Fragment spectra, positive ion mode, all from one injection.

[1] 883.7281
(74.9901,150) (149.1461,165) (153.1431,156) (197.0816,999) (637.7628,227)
No annotation.

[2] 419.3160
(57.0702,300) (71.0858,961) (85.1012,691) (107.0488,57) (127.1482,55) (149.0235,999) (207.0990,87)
Formula only (level 4): ion C26H43O4+; adduct uncertain.
Assigned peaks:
  m/z 57.0702 C4H9+
  m/z 71.0858 C5H11+
  m/z 85.1012 C6H13+
  m/z 107.0488 C7H7O+
  m/z 127.1482 C9H19+
  m/z 149.0235 C8H5O3+

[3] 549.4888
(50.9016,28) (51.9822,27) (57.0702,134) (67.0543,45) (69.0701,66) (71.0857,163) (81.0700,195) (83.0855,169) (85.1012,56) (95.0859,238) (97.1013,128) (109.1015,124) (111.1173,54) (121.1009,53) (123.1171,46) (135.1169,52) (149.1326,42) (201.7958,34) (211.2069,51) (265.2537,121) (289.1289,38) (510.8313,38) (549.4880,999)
Ion C35H65O4+, likely [M+H-H2O]+ of C35H66O5; structure open. Likely class: Glycerolipids. (p = 0.93).
Assigned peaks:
  m/z 57.0702 C4H9+
  m/z 67.0543 C5H7+
  m/z 69.0701 C5H9+
  m/z 71.0857 C5H11+
  m/z 81.0700 C6H9+
  m/z 83.0855 C6H11+
  m/z 85.1012 C6H13+
  m/z 95.0859 C7H11+
  m/z 97.1013 C7H13+
  m/z 109.1015 C8H13+
  m/z 111.1173 C8H15+
  m/z 121.1009 C9H13+
  m/z 123.1171 C9H15+
  m/z 135.1169 C10H15+
  m/z 149.1326 C11H17+
  m/z 211.2069 C14H27O+
  m/z 265.2537 C18H33O+
  m/z 549.4880 C35H65O4+ (precursor)

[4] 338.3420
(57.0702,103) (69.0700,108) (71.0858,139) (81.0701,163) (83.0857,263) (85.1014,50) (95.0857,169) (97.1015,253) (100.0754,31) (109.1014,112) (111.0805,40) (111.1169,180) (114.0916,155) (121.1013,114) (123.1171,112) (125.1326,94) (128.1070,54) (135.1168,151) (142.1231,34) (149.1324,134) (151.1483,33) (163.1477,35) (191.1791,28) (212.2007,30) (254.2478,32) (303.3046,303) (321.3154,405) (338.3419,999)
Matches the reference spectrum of FA 22:1 amide: C22H43NO, ion [M+H]+. Class: fatty acid amide.
Assigned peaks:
  m/z 57.0702 C4H9+
  m/z 69.0700 C5H9+
  m/z 71.0858 C5H11+
  m/z 81.0701 C6H9+
  m/z 83.0857 C6H11+
  m/z 85.1014 C6H13+
  m/z 95.0857 C7H11+
  m/z 97.1015 C7H13+
  m/z 100.0754 C5H10NO+
  m/z 109.1014 C8H13+
  m/z 111.0805 C7H11O+
  m/z 111.1169 C8H15+
  m/z 114.0916 C6H12NO+
  m/z 121.1013 C9H13+
  m/z 123.1171 C9H15+
  m/z 125.1326 C9H17+
  m/z 128.1070 C7H14NO+
  m/z 135.1168 C10H15+
  m/z 142.1231 C8H16NO+ (C14H28 lost)
  m/z 149.1324 C11H17+ (C11H27NO lost)
  m/z 163.1477 C12H19+ (C10H25NO lost)
  m/z 212.2007 C13H26NO+ (C9H18 lost)
  m/z 254.2478 C16H32NO+ (C6H12 lost)
  m/z 303.3046 C22H39+ (H2O + NH3 lost)
  m/z 321.3154 C22H41O+ (NH3 lost)
  m/z 338.3419 C22H44NO+ (precursor)

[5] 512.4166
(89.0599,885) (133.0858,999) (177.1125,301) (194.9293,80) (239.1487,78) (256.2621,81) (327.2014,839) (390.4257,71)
Ion C26H58NO8+, likely [M+NH4]+ of C26H54O8; structure open. Likely class: Organooxygen compounds. (p = 0.95).
Ranked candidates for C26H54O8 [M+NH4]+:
  Dodecylheptaglycol, CCCCCCCCCCCCOCCOCCOCCOCCOCCOCCOCCO 0.30
  CCCCCCCCCCC(C)OCCOCCOCCOCCOCCOCCOCCO (in silico) 0.05
  something else 0.65
Assigned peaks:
  m/z 89.0599 C4H9O2+
  m/z 133.0858 C6H13O3+
  m/z 177.1125 C8H17O4+
  m/z 239.1487 C10H23O6+
  m/z 327.2014 C14H31O8+ (C12H27N lost)

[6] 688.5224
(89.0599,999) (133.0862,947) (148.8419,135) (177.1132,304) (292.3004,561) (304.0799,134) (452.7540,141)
Composition C34H74NO12+; not identified further. Likely class: Organooxygen compounds. (p = 0.98).
Assigned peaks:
  m/z 89.0599 C4H9O2+
  m/z 133.0862 C6H13O3+
  m/z 177.1132 C8H17O4+
  m/z 292.3004 C20H38N+

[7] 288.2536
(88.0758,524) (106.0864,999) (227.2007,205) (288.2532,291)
[M+H]+ of C16H33NO3: Lauryl diethanolamide, CCCCCCCCCCCC(=O)N(CCO)CCO, or an isomer much like it. Likely class: Fatty Acyls. (p = 0.99).
Ranked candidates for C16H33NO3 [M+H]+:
  Lauryl diethanolamide, CCCCCCCCCCCC(=O)N(CCO)CCO 0.16
  something else 0.84
Assigned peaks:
  m/z 88.0758 C4H10NO+
  m/z 106.0864 C4H12NO2+ (C12H22O lost)
  m/z 227.2007 C14H27O2+ (C2H7NO lost)
  m/z 288.2532 C16H34NO3+ (precursor)

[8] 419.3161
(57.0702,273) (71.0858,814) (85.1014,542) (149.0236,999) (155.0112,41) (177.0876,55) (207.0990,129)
Precursor ion composition C26H43O4+; no structure assigned.
Assigned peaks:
  m/z 57.0702 C4H9+
  m/z 71.0858 C5H11+
  m/z 85.1014 C6H13+
  m/z 149.0236 C8H5O3+

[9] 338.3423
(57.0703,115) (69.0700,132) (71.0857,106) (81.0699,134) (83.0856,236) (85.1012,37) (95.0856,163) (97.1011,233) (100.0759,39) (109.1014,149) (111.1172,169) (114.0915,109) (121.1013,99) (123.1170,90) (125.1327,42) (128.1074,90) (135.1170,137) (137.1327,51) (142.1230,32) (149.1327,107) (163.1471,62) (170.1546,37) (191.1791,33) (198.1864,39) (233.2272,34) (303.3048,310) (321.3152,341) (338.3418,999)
[M+H]+ of FA 22:1 amide, C22H43NO; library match, given at the level the spectrum supports. Compound class: fatty acid amide.
Assigned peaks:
  m/z 57.0703 C4H9+
  m/z 69.0700 C5H9+
  m/z 71.0857 C5H11+
  m/z 81.0699 C6H9+
  m/z 83.0856 C6H11+
  m/z 85.1012 C6H13+
  m/z 95.0856 C7H11+
  m/z 97.1011 C7H13+
  m/z 100.0759 C5H10NO+
  m/z 109.1014 C8H13+
  m/z 111.1172 C8H15+
  m/z 114.0915 C6H12NO+
  m/z 121.1013 C9H13+
  m/z 123.1170 C9H15+
  m/z 125.1327 C9H17+
  m/z 128.1074 C7H14NO+
  m/z 135.1170 C10H15+
  m/z 137.1327 C10H17+
  m/z 142.1230 C8H16NO+ (C14H28 lost)
  m/z 149.1327 C11H17+ (C11H27NO lost)
  m/z 170.1546 C10H20NO+ (C12H24 lost)
  m/z 198.1864 C12H24NO+ (C10H20 lost)
  m/z 303.3048 C22H39+ (H2O + NH3 lost)
  m/z 321.3152 C22H41O+ (NH3 lost)
  m/z 338.3418 C22H44NO+ (precursor)

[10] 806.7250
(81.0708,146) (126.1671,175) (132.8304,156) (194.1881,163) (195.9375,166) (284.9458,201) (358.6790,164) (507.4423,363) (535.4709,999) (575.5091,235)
Ion C50H96NO6+, likely [M+NH4]+ of C50H92O6; structure open. Likely class: Glycerolipids. (p = 0.94).
Assigned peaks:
  m/z 81.0708 C6H9+
  m/z 507.4423 C32H59O4+
  m/z 535.4709 C34H63O4+

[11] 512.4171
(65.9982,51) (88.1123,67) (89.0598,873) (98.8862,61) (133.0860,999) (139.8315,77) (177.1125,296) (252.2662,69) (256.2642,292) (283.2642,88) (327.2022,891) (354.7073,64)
Composition C26H58NO8+; not identified further. Likely class: Organooxygen compounds. (p = 0.99).
Assigned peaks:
  m/z 89.0598 C4H9O2+
  m/z 133.0860 C6H13O3+
  m/z 177.1125 C8H17O4+
  m/z 256.2642 C16H34NO+
  m/z 327.2022 C14H31O8+ (C12H27N lost)

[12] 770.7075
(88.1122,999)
Unknown.

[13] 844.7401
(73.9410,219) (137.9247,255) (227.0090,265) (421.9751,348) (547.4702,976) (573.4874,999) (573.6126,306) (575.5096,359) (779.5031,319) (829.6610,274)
triacylglycerol; TG 50:4; C53H94O6; [M+NH4]+. Only the total of carbons and double bonds is known.
Assigned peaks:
  m/z 547.4702 C35H63O4+
  m/z 573.4874 C37H65O4+

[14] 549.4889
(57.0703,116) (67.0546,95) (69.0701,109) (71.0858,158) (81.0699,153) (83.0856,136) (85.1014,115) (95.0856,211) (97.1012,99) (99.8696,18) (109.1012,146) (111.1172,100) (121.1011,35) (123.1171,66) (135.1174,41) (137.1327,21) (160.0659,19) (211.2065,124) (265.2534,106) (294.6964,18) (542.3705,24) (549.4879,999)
Composition C35H65O4+; not identified further. Likely class: Glycerolipids. (p = 0.99).
Assigned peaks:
  m/z 57.0703 C4H9+
  m/z 67.0546 C5H7+
  m/z 69.0701 C5H9+
  m/z 71.0858 C5H11+
  m/z 81.0699 C6H9+
  m/z 83.0856 C6H11+
  m/z 85.1014 C6H13+
  m/z 95.0856 C7H11+
  m/z 97.1012 C7H13+
  m/z 109.1012 C8H13+
  m/z 111.1172 C8H15+
  m/z 121.1011 C9H13+
  m/z 123.1171 C9H15+
  m/z 135.1174 C10H15+
  m/z 137.1327 C10H17+
  m/z 211.2065 C14H27O+
  m/z 265.2534 C18H33O+
  m/z 549.4879 C35H65O4+ (precursor)

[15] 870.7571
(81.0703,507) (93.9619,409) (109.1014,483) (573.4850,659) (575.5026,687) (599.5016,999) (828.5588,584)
Lipid: TG 52:5 (C55H96O6, [M+NH4]+).
Assigned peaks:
  m/z 81.0703 C6H9+
  m/z 109.1014 C8H13+
  m/z 575.5026 C37H67O4+
  m/z 599.5016 C39H67O4+

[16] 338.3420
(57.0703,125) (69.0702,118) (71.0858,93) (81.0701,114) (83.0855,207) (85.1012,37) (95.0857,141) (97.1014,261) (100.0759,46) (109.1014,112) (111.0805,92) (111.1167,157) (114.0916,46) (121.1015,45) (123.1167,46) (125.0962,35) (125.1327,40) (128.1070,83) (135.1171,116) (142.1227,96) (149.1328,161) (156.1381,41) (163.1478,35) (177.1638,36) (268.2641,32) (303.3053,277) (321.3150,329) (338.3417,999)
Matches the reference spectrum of FA 22:1 amide: C22H43NO, ion [M+H]+. Class: fatty acid amide.
Assigned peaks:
  m/z 57.0703 C4H9+
  m/z 69.0702 C5H9+
  m/z 71.0858 C5H11+
  m/z 81.0701 C6H9+
  m/z 83.0855 C6H11+
  m/z 85.1012 C6H13+
  m/z 95.0857 C7H11+
  m/z 97.1014 C7H13+
  m/z 100.0759 C5H10NO+
  m/z 109.1014 C8H13+
  m/z 111.0805 C7H11O+
  m/z 111.1167 C8H15+
  m/z 114.0916 C6H12NO+
  m/z 121.1015 C9H13+
  m/z 123.1167 C9H15+
  m/z 125.0962 C8H13O+
  m/z 125.1327 C9H17+
  m/z 128.1070 C7H14NO+
  m/z 135.1171 C10H15+
  m/z 142.1227 C8H16NO+ (C14H28 lost)
  m/z 149.1328 C11H17+ (C11H27NO lost)
  m/z 156.1381 C9H18NO+ (C13H26 lost)
  m/z 163.1478 C12H19+ (C10H25NO lost)
  m/z 177.1638 C13H21+ (C9H23NO lost)
  m/z 303.3053 C22H39+ (H2O + NH3 lost)
  m/z 321.3150 C22H41O+ (NH3 lost)
  m/z 338.3417 C22H44NO+ (precursor)

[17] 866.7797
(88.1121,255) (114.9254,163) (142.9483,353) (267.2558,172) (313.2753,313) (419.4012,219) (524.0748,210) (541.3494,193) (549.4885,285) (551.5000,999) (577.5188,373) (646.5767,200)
Unknown.

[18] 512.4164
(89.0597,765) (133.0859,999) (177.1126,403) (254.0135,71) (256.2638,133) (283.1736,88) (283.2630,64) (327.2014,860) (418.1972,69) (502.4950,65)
Ion C26H58NO8+, likely [M+NH4]+ of C26H54O8; structure open. Likely class: Organooxygen compounds. (p = 0.95).
Ranked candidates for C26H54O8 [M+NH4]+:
  Dodecylheptaglycol, CCCCCCCCCCCCOCCOCCOCCOCCOCCOCCOCCO 0.30
  CCCCCCCCCCC(C)OCCOCCOCCOCCOCCOCCOCCO (in silico) 0.05
  something else 0.65
Assigned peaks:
  m/z 89.0597 C4H9O2+
  m/z 133.0859 C6H13O3+
  m/z 177.1126 C8H17O4+
  m/z 256.2638 C16H34NO+
  m/z 327.2014 C14H31O8+ (C12H27N lost)

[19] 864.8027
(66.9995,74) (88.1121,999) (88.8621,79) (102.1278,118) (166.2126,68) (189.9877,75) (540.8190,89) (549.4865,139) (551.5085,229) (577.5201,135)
Composition C54H106NO6+; not identified further. Likely class: Glycerolipids. (p = 0.98).
Assigned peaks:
  m/z 549.4865 C35H65O4+
  m/z 577.5201 C37H69O4+

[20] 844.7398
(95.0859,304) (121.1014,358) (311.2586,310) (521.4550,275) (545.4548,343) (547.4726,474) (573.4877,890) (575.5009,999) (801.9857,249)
[M+NH4]+ of TG 50:4, C53H94O6 (rule-based lipid annotation).
Assigned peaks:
  m/z 95.0859 C7H11+
  m/z 121.1014 C9H13+
  m/z 311.2586 C19H35O3+
  m/z 521.4550 C33H61O4+
  m/z 545.4548 C35H61O4+
  m/z 547.4726 C35H63O4+
  m/z 573.4877 C37H65O4+

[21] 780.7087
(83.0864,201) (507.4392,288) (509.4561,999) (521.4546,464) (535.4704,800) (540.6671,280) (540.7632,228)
triacylglycerol; TG 45:1; C48H90O6; [M+NH4]+.
Assigned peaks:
  m/z 83.0864 C6H11+
  m/z 507.4392 C32H59O4+
  m/z 509.4561 C32H61O4+
  m/z 521.4546 C33H61O4+
  m/z 535.4704 C34H63O4+

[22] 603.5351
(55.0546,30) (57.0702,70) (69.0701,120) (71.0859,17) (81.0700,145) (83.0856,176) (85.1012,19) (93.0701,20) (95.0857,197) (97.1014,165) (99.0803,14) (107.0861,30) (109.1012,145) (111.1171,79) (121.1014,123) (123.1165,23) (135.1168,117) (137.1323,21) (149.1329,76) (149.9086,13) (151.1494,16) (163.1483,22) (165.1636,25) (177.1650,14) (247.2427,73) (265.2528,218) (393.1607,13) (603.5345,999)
Ion C39H71O4+, likely [M+H-H2O]+ of C39H72O5; structure open. Likely class: Glycerolipids. (p = 0.99).
Assigned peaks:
  m/z 55.0546 C4H7+
  m/z 57.0702 C4H9+
  m/z 69.0701 C5H9+
  m/z 71.0859 C5H11+
  m/z 81.0700 C6H9+
  m/z 83.0856 C6H11+
  m/z 85.1012 C6H13+
  m/z 93.0701 C7H9+
  m/z 95.0857 C7H11+
  m/z 97.1014 C7H13+
  m/z 99.0803 C6H11O+
  m/z 107.0861 C8H11+
  m/z 109.1012 C8H13+
  m/z 111.1171 C8H15+
  m/z 121.1014 C9H13+
  m/z 123.1165 C9H15+
  m/z 135.1168 C10H15+
  m/z 137.1323 C10H17+
  m/z 149.1329 C11H17+
  m/z 163.1483 C12H19+
  m/z 165.1636 C12H21+
  m/z 247.2427 C18H31+
  m/z 265.2528 C18H33O+
  m/z 603.5345 C39H71O4+ (precursor)

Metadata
Organism or sample type: Homo sapiens
Instrument: Thermo Q Exactive Orbitrap
Run details: extract: butanol-methanol 1:1; genotype: wild type control; material: prostate cancer cells; strain: 22Rv1; chromatography: Reversed phase; Acquity CSH C18 (100 x 2.1mm, 1.7um); condition: 22rv1_CTL
Project: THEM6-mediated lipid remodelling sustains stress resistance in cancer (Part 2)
